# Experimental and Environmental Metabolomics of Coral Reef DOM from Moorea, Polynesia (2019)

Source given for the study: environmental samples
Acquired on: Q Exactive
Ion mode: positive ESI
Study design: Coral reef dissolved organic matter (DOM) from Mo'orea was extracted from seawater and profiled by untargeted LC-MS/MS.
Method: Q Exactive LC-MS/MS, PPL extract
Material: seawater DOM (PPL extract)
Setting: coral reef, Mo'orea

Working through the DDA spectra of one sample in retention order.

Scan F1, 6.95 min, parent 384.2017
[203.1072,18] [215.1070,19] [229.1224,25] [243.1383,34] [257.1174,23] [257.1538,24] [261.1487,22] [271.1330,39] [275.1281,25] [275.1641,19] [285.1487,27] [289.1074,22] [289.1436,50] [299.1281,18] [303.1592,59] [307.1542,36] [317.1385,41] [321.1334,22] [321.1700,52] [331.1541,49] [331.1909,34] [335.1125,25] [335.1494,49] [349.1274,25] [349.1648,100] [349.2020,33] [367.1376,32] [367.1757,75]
Likely formula C19H26O7 ([M+NH4]+, ion C19H30NO7+). Estimated probability 0.98.
Peak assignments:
- 203.1072 C13H15O2+
- 243.1383 C16H19O2+
- 257.1174 C16H17O3+
- 257.1538 C17H21O2+
- 261.1487 C16H21O3+
- 271.1330 C17H19O3+
- 275.1281 C16H19O4+
- 275.1641 C17H23O3+
- 285.1487 C18H21O3+
- 289.1074 C16H17O5+
- 289.1436 C17H21O4+
- 299.1281 C18H19O4+
- 303.1592 C18H23O4+
- 307.1542 C17H23O5+
- 317.1385 C18H21O5+
- 321.1334 C17H21O6+
- 321.1700 C18H25O5+
- 331.1541 C19H23O5+
- 335.1494 C18H23O6+
- 349.1648 C19H25O6+
- 367.1757 C19H27O7+

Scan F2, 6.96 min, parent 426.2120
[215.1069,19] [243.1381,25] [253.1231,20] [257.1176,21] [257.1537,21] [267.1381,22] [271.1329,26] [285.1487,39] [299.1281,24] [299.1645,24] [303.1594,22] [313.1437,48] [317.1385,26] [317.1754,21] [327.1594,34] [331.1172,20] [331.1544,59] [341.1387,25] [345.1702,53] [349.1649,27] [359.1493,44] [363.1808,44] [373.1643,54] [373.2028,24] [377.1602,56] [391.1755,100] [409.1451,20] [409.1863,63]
Likely formula C21H28O8 ([M+NH4]+, ion C21H32NO8+). Estimated probability 0.97.
Peak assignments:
- 215.1069 C14H15O2+
- 243.1381 C16H19O2+
- 257.1537 C17H21O2+
- 267.1381 C18H19O2+
- 285.1487 C18H21O3+
- 299.1281 C18H19O4+
- 299.1645 C19H23O3+
- 303.1594 C18H23O4+
- 313.1437 C19H21O4+
- 317.1385 C18H21O5+
- 317.1754 C19H25O4+
- 327.1594 C20H23O4+
- 331.1172 C18H19O6+
- 331.1544 C19H23O5+
- 341.1387 C20H21O5+
- 345.1702 C20H25O5+
- 349.1649 C19H25O6+
- 359.1493 C20H23O6+
- 363.1808 C20H27O6+
- 373.1643 C21H25O6+
- 377.1602 C20H25O7+
- 391.1755 C21H27O7+
- 409.1863 C21H29O8+

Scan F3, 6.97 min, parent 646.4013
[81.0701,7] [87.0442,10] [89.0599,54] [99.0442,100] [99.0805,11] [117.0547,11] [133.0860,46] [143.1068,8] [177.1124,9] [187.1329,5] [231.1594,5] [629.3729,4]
Likely formula C29H56O14 ([M+NH4]+, ion C29H60NO14+). Class: Carboxylic acids and derivatives. Estimated probability 0.98.
Peak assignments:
- 81.0701 C6H9+
- 87.0442 C4H7O2+
- 89.0599 C4H9O2+
- 99.0442 C5H7O2+
- 99.0805 C6H11O+
- 117.0547 C5H9O3+
- 133.0860 C6H13O3+
- 143.1068 C8H15O2+
- 177.1124 C8H17O4+
- 187.1329 C10H19O3+
- 231.1594 C12H23O4+
Candidates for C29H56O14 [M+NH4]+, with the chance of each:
- C#CCOCCOCCOCCOCCOCCOCCOCCOCCOCCOCCOCCOCCOCCO: 0.21
- not listed: 0.79

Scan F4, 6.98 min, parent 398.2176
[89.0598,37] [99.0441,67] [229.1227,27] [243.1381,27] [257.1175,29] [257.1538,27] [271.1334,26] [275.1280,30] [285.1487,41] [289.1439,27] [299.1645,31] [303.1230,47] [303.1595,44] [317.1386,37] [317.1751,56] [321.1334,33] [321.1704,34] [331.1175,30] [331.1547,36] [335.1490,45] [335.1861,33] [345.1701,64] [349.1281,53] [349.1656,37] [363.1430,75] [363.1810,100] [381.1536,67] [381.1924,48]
Composition C20H32NO7+; not identified further. Estimated probability 1.00.
Peak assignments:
- 89.0598 C4H9O2+
- 99.0441 C5H7O2+
- 257.1538 C17H21O2+
- 271.1334 C17H19O3+
- 285.1487 C18H21O3+
- 289.1439 C17H21O4+
- 299.1645 C19H23O3+
- 303.1230 C17H19O5+
- 303.1595 C18H23O4+
- 317.1386 C18H21O5+
- 317.1751 C19H25O4+
- 321.1334 C17H21O6+
- 321.1704 C18H25O5+
- 331.1547 C19H23O5+
- 335.1490 C18H23O6+
- 335.1861 C19H27O5+
- 345.1701 C20H25O5+
- 349.1656 C19H25O6+
- 363.1810 C20H27O6+

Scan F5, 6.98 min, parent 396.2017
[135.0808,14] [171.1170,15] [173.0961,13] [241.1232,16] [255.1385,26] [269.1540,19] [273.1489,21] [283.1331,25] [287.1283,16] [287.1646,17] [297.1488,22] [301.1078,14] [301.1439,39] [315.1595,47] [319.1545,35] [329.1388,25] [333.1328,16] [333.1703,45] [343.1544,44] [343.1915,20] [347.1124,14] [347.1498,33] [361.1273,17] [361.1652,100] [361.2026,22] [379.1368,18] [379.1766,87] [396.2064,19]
Likely formula C20H26O7 ([M+NH4]+, ion C20H30NO7+). Estimated probability 0.97.
Peak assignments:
- 135.0808 C9H11O+
- 171.1170 C13H15+
- 173.0961 C12H13O+
- 255.1385 C17H19O2+
- 269.1540 C18H21O2+
- 273.1489 C17H21O3+
- 283.1331 C18H19O3+
- 287.1283 C17H19O4+
- 287.1646 C18H23O3+
- 297.1488 C19H21O3+
- 301.1078 C17H17O5+
- 301.1439 C18H21O4+
- 315.1595 C19H23O4+
- 319.1545 C18H23O5+
- 329.1388 C19H21O5+
- 333.1328 C18H21O6+
- 333.1703 C19H25O5+
- 343.1544 C20H23O5+
- 347.1498 C19H23O6+
- 361.1652 C20H25O6+
- 379.1766 C20H27O7+
- 396.2064 C20H30NO7+ (precursor)

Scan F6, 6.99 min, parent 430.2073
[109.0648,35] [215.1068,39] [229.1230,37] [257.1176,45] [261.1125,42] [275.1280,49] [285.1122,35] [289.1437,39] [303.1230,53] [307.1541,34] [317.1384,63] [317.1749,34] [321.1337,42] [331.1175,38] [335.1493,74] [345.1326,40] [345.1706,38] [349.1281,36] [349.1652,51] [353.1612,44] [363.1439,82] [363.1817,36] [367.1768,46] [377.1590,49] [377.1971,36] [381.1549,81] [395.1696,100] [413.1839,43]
Likely formula C20H28O9 ([M+NH4]+, ion C20H32NO9+). Estimated probability 0.99.
Peak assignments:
- 109.0648 C7H9O+
- 215.1068 C14H15O2+
- 229.1230 C15H17O2+
- 285.1122 C17H17O4+
- 289.1437 C17H21O4+
- 303.1230 C17H19O5+
- 307.1541 C17H23O5+
- 317.1384 C18H21O5+
- 317.1749 C19H25O4+
- 321.1337 C17H21O6+
- 331.1175 C18H19O6+
- 335.1493 C18H23O6+
- 345.1326 C19H21O6+
- 349.1281 C18H21O7+
- 349.1652 C19H25O6+
- 363.1439 C19H23O7+
- 377.1590 C20H25O7+
- 381.1549 C19H25O8+
- 395.1696 C20H27O8+

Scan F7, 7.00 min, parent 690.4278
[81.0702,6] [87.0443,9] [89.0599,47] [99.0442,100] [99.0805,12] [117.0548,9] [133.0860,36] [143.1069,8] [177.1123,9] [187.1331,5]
Likely formula C31H60O15 ([M+NH4]+, ion C31H64NO15+). Class: Organooxygen compounds. Estimated probability 0.99.
Peak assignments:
- 81.0702 C6H9+
- 87.0443 C4H7O2+
- 89.0599 C4H9O2+
- 99.0442 C5H7O2+
- 99.0805 C6H11O+
- 117.0548 C5H9O3+
- 133.0860 C6H13O3+
- 143.1069 C8H15O2+
- 177.1123 C8H17O4+
- 187.1331 C10H19O3+
Candidates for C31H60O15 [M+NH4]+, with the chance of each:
- C#CCOCCOCCOCCOCCOCCOCCOCCOCCOCCOCCOCCOCCOCCOCCO: 0.19
- C=CC(=O)OCCOCCOCCOCCOCCOCCOCCOCCOCCOCCOCCOCCOCCOCC: 0.06
- not listed: 0.75

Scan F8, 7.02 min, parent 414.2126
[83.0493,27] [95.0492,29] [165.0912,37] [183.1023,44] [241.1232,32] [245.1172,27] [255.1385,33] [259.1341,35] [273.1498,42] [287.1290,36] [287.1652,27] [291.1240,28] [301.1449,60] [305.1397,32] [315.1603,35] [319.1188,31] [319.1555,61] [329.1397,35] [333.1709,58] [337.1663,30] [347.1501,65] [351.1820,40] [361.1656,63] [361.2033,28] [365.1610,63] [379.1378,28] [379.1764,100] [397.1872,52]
Likely formula C20H28O8 ([M+NH4]+, ion C20H32NO8+). Estimated probability 0.99.
Peak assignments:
- 83.0493 C5H7O+
- 95.0492 C6H7O+
- 165.0912 C10H13O2+
- 183.1023 C10H15O3+
- 255.1385 C17H19O2+
- 287.1290 C17H19O4+
- 287.1652 C18H23O3+
- 315.1603 C19H23O4+
- 319.1188 C17H19O6+
- 333.1709 C19H25O5+
- 347.1501 C19H23O6+
- 361.1656 C20H25O6+
- 379.1764 C20H27O7+
- 397.1872 C20H29O8+

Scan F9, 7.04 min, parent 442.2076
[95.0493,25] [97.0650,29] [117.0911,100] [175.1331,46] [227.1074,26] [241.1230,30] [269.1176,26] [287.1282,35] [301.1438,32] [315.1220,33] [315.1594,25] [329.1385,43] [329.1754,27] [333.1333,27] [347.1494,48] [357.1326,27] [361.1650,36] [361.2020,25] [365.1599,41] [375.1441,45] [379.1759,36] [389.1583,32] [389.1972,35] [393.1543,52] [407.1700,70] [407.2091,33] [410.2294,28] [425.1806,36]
Likely formula C21H28O9 ([M+NH4]+, ion C21H32NO9+). Estimated probability 0.91.
Peak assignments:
- 95.0493 C6H7O+
- 97.0650 C6H9O+
- 117.0911 C6H13O2+
- 175.1331 C9H19O3+
- 227.1074 C15H15O2+
- 241.1230 C16H17O2+
- 301.1438 C18H21O4+
- 315.1594 C19H23O4+
- 329.1385 C19H21O5+
- 329.1754 C20H25O4+
- 333.1333 C18H21O6+
- 347.1494 C19H23O6+
- 357.1326 C20H21O6+
- 361.1650 C20H25O6+
- 365.1599 C19H25O7+
- 375.1441 C20H23O7+
- 379.1759 C20H27O7+
- 393.1543 C20H25O8+
- 407.1700 C21H27O8+
- 425.1806 C21H29O9+

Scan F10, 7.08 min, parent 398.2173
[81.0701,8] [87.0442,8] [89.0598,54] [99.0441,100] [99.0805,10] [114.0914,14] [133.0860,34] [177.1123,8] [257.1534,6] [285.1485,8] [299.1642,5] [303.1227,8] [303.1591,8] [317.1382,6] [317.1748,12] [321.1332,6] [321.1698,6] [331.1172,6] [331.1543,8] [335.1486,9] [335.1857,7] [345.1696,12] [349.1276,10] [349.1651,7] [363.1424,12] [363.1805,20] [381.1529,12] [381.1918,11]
Likely formula C20H28O7 ([M+NH4]+, ion C20H32NO7+). Estimated probability 0.99.
Peak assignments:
- 81.0701 C6H9+
- 87.0442 C4H7O2+
- 89.0598 C4H9O2+
- 99.0441 C5H7O2+
- 99.0805 C6H11O+
- 133.0860 C6H13O3+
- 177.1123 C8H17O4+
- 257.1534 C17H21O2+
- 285.1485 C18H21O3+
- 299.1642 C19H23O3+
- 303.1227 C17H19O5+
- 303.1591 C18H23O4+
- 317.1382 C18H21O5+
- 317.1748 C19H25O4+
- 321.1332 C17H21O6+
- 321.1698 C18H25O5+
- 331.1543 C19H23O5+
- 335.1486 C18H23O6+
- 335.1857 C19H27O5+
- 345.1696 C20H25O5+
- 349.1651 C19H25O6+
- 363.1805 C20H27O6+
- 381.1918 C20H29O7+

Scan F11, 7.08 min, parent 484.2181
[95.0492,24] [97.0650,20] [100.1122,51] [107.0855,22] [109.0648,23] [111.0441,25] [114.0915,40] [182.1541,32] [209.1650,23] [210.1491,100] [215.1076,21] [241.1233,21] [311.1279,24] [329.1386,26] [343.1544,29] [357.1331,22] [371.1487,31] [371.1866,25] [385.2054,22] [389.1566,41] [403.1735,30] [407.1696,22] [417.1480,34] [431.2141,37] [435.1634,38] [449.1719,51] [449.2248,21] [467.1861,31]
Composition C23H34NO10+; not identified further. Estimated probability 0.99.
Peak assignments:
- 95.0492 C6H7O+
- 97.0650 C6H9O+
- 107.0855 C8H11+
- 109.0648 C7H9O+
- 111.0441 C6H7O2+
- 182.1541 C11H20NO+
- 210.1491 C12H20NO2+
- 215.1076 C14H15O2+
- 241.1233 C16H17O2+
- 343.1544 C20H23O5+
- 357.1331 C20H21O6+
- 371.1487 C21H23O6+
- 371.1866 C22H27O5+
- 407.1696 C21H27O8+
- 431.2141 C20H33NO9+•

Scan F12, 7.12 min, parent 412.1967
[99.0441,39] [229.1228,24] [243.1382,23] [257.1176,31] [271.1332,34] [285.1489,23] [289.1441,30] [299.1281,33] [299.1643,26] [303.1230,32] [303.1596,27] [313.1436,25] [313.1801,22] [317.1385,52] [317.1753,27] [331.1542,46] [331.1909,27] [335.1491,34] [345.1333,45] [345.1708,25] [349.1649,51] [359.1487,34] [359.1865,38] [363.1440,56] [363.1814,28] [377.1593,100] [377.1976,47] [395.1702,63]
Likely formula C20H26O8 ([M+NH4]+, ion C20H30NO8+). Estimated probability 0.96.
Peak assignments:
- 99.0441 C5H7O2+
- 229.1228 C15H17O2+
- 243.1382 C16H19O2+
- 271.1332 C17H19O3+
- 285.1489 C18H21O3+
- 289.1441 C17H21O4+
- 299.1281 C18H19O4+
- 299.1643 C19H23O3+
- 303.1230 C17H19O5+
- 303.1596 C18H23O4+
- 313.1436 C19H21O4+
- 317.1385 C18H21O5+
- 317.1753 C19H25O4+
- 331.1542 C19H23O5+
- 335.1491 C18H23O6+
- 345.1333 C19H21O6+
- 349.1649 C19H25O6+
- 359.1487 C20H23O6+
- 363.1440 C19H23O7+
- 377.1593 C20H25O7+
- 395.1702 C20H27O8+

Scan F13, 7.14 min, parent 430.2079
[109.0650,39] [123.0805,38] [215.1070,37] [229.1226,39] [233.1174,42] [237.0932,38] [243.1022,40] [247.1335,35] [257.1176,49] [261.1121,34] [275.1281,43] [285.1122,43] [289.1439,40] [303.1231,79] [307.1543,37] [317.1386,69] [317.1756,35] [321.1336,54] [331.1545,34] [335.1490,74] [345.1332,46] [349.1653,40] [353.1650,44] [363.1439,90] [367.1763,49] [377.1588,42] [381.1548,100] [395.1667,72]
Likely formula C20H28O9 ([M+NH4]+, ion C20H32NO9+). Estimated probability 0.97.
Peak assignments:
- 109.0650 C7H9O+
- 123.0805 C8H11O+
- 215.1070 C14H15O2+
- 229.1226 C15H17O2+
- 233.1174 C14H17O3+
- 247.1335 C15H19O3+
- 285.1122 C17H17O4+
- 289.1439 C17H21O4+
- 303.1231 C17H19O5+
- 307.1543 C17H23O5+
- 317.1386 C18H21O5+
- 317.1756 C19H25O4+
- 321.1336 C17H21O6+
- 331.1545 C19H23O5+
- 335.1490 C18H23O6+
- 345.1332 C19H21O6+
- 349.1653 C19H25O6+
- 363.1439 C19H23O7+
- 367.1763 C19H27O7+
- 377.1588 C20H25O7+
- 381.1548 C19H25O8+

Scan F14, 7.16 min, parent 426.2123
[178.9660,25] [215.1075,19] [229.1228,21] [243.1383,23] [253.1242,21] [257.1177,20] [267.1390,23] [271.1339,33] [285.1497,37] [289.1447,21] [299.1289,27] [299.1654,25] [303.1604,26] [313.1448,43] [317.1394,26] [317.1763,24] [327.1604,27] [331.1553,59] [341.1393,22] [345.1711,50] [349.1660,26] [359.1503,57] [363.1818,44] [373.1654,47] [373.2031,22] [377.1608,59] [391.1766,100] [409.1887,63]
Likely formula C21H28O8 ([M+NH4]+, ion C21H32NO8+). Estimated probability 0.96.
Peak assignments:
- 215.1075 C14H15O2+
- 229.1228 C15H17O2+
- 243.1383 C16H19O2+
- 267.1390 C18H19O2+
- 285.1497 C18H21O3+
- 289.1447 C17H21O4+
- 299.1289 C18H19O4+
- 299.1654 C19H23O3+
- 317.1394 C18H21O5+
- 341.1393 C20H21O5+
- 359.1503 C20H23O6+
- 373.1654 C21H25O6+
- 377.1608 C20H25O7+
- 391.1766 C21H27O7+

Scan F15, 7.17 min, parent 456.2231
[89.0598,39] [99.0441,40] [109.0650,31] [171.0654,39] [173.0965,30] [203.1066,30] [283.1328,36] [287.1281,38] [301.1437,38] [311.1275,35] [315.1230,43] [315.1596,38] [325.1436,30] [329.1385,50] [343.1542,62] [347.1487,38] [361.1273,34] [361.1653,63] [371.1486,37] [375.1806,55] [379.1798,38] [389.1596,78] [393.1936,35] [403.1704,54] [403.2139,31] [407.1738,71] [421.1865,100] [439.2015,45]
Likely formula C22H30O9 ([M+NH4]+, ion C22H34NO9+). Estimated probability 0.97.
Peak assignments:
- 89.0598 C4H9O2+
- 99.0441 C5H7O2+
- 109.0650 C7H9O+
- 171.0654 C8H11O4+
- 173.0965 C12H13O+
- 203.1066 C13H15O2+
- 311.1275 C19H19O4+
- 315.1596 C19H23O4+
- 325.1436 C20H21O4+
- 329.1385 C19H21O5+
- 343.1542 C20H23O5+
- 347.1487 C19H23O6+
- 361.1653 C20H25O6+
- 371.1486 C21H23O6+
- 375.1806 C21H27O6+
- 389.1596 C21H25O7+
- 421.1865 C22H29O8+

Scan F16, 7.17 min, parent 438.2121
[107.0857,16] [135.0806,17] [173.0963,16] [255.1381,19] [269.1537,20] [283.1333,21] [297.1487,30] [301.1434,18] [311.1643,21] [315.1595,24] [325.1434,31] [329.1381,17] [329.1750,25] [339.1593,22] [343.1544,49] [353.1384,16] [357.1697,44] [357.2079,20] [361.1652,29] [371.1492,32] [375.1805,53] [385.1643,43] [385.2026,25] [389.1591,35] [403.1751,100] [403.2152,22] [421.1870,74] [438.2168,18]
Likely formula C22H28O8 ([M+NH4]+, ion C22H32NO8+). Class: Prenol lipids. Estimated probability 0.96.
Peak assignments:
- 107.0857 C8H11+
- 135.0806 C9H11O+
- 173.0963 C12H13O+
- 255.1381 C17H19O2+
- 269.1537 C18H21O2+
- 297.1487 C19H21O3+
- 301.1434 C18H21O4+
- 311.1643 C20H23O3+
- 315.1595 C19H23O4+
- 325.1434 C20H21O4+
- 329.1381 C19H21O5+
- 329.1750 C20H25O4+
- 339.1593 C21H23O4+
- 343.1544 C20H23O5+
- 353.1384 C21H21O5+
- 357.1697 C21H25O5+
- 361.1652 C20H25O6+
- 371.1492 C21H23O6+
- 375.1805 C21H27O6+
- 385.1643 C22H25O6+
- 389.1591 C21H25O7+
- 403.1751 C22H27O7+
- 421.1870 C22H29O8+
- 438.2168 C22H32NO8+ (precursor)

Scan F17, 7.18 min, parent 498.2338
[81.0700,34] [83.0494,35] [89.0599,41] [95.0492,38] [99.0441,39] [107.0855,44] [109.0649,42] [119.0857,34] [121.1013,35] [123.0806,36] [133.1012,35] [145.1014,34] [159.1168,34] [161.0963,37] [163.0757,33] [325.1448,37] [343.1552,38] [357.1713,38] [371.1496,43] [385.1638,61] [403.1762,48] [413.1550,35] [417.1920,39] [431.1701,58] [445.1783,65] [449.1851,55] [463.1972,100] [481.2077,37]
Likely formula C24H32O10 ([M+NH4]+, ion C24H36NO10+). Estimated probability 0.96.
Peak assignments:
- 81.0700 C6H9+
- 83.0494 C5H7O+
- 89.0599 C4H9O2+
- 95.0492 C6H7O+
- 99.0441 C5H7O2+
- 107.0855 C8H11+
- 109.0649 C7H9O+
- 119.0857 C9H11+
- 121.1013 C9H13+
- 123.0806 C8H11O+
- 133.1012 C10H13+
- 145.1014 C11H13+
- 159.1168 C12H15+
- 161.0963 C11H13O+
- 163.0757 C10H11O2+
- 371.1496 C21H23O6+
- 385.1638 C22H25O6+
- 403.1762 C22H27O7+
- 417.1920 C23H29O7+
- 431.1701 C23H27O8+
- 463.1972 C24H31O9+
- 481.2077 C24H33O10+

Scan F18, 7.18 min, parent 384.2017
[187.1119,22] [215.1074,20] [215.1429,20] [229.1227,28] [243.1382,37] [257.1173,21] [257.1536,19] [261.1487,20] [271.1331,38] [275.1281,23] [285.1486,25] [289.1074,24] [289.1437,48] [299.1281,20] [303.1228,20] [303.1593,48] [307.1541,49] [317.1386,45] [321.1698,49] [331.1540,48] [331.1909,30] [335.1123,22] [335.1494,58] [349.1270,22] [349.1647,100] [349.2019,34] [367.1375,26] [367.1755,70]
Likely formula C19H26O7 ([M+NH4]+, ion C19H30NO7+). Estimated probability 0.97.
Peak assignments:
- 187.1119 C13H15O+
- 215.1429 C15H19O+
- 243.1382 C16H19O2+
- 257.1173 C16H17O3+
- 257.1536 C17H21O2+
- 261.1487 C16H21O3+
- 271.1331 C17H19O3+
- 275.1281 C16H19O4+
- 285.1486 C18H21O3+
- 289.1074 C16H17O5+
- 289.1437 C17H21O4+
- 299.1281 C18H19O4+
- 303.1228 C17H19O5+
- 303.1593 C18H23O4+
- 307.1541 C17H23O5+
- 317.1386 C18H21O5+
- 321.1698 C18H25O5+
- 331.1540 C19H23O5+
- 335.1494 C18H23O6+
- 349.1647 C19H25O6+
- 367.1755 C19H27O7+

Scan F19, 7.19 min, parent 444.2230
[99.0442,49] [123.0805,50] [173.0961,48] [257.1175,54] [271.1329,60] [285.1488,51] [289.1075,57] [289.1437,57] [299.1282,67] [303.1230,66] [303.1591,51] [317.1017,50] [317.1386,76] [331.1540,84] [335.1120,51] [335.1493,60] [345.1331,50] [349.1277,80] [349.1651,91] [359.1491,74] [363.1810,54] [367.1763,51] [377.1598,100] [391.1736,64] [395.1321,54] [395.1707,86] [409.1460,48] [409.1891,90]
Likely formula C21H30O9 ([M+NH4]+, ion C21H34NO9+). Estimated probability 0.94.
Peak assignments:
- 99.0442 C5H7O2+
- 123.0805 C8H11O+
- 173.0961 C12H13O+
- 285.1488 C18H21O3+
- 299.1282 C18H19O4+
- 303.1591 C18H23O4+
- 317.1386 C18H21O5+
- 331.1540 C19H23O5+
- 335.1493 C18H23O6+
- 345.1331 C19H21O6+
- 349.1277 C18H21O7+
- 349.1651 C19H25O6+
- 359.1491 C20H23O6+
- 363.1810 C20H27O6+
- 367.1763 C19H27O7+
- 377.1598 C20H25O7+
- 395.1707 C20H27O8+

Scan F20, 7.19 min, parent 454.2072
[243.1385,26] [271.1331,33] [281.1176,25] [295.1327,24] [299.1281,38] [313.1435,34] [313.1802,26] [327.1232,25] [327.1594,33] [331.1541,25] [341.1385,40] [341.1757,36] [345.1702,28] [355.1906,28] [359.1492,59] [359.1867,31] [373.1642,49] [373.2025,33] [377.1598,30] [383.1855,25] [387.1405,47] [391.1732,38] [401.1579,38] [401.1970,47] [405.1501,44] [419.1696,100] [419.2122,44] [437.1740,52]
Composition C22H32NO9+; not identified further. Estimated probability 0.99.
Peak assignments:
- 243.1385 C16H19O2+
- 271.1331 C17H19O3+
- 295.1327 C19H19O3+
- 313.1435 C19H21O4+
- 313.1802 C20H25O3+
- 327.1232 C19H19O5+
- 327.1594 C20H23O4+
- 331.1541 C19H23O5+
- 341.1385 C20H21O5+
- 341.1757 C21H25O4+
- 345.1702 C20H25O5+
- 359.1492 C20H23O6+
- 359.1867 C21H27O5+
- 373.1642 C21H25O6+
- 377.1598 C20H25O7+
- 419.1696 C22H27O8+
